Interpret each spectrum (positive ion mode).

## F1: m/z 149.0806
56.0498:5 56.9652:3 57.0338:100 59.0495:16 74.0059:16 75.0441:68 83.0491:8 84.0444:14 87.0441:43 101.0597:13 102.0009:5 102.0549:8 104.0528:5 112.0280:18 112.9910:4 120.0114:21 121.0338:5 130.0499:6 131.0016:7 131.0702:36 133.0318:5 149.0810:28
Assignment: Ion formula C6H13O4+; adduct and structure open. Estimated probability 1.00. tR 0.8 min.
Fragment ions: 149.0810 = C6H13O4+ (precursor); 131.0702 = C6H11O3+; 101.0597 = C5H9O2+; 87.0441 = C4H7O2+; 83.0491 = C5H7O+; 75.0441 = C3H7O2+; 59.0495 = C3H7O+; 57.0338 = C3H5O+

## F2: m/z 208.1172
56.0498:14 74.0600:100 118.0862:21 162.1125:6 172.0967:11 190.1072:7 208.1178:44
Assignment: Ion C8H18NO5+, likely [M+H]+ of C8H17NO5; structure open. Estimated probability 0.97. tR 0.7 min.
Fragment ions: 208.1178 = C8H18NO5+ (precursor); 190.1072 = C8H16NO4+; 172.0967 = C8H14NO3+; 162.1125 = C7H16NO3+; 118.0862 = C5H12NO2+; 74.0600 = C3H8NO+; 56.0498 = C3H6N+

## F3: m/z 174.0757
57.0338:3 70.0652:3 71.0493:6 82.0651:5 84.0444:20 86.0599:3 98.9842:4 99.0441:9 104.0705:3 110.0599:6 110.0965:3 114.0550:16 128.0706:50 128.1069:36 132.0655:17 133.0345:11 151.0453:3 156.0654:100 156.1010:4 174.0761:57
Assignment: Ion formula C7H12NO4+; adduct and structure open. Estimated probability 1.00. tR 0.8 min.
Fragment ions: 174.0761 = C7H12NO4+ (precursor); 156.0654 = C7H10NO3+; 132.0655 = C5H10NO3+; 128.0706 = C6H10NO2+; 114.0550 = C5H8NO2+; 110.0599 = C6H8NO+; 99.0441 = C5H7O2+; 84.0444 = C4H6NO+; 82.0651 = C5H8N+; 71.0493 = C4H7O+

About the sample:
Sample origin: Pan troglodytes
Mass spectrometer: Q Exactive
Material: feces
Method: LC-MS/MS, Q Exactive, DDA
Extract: 50% methanol
Title: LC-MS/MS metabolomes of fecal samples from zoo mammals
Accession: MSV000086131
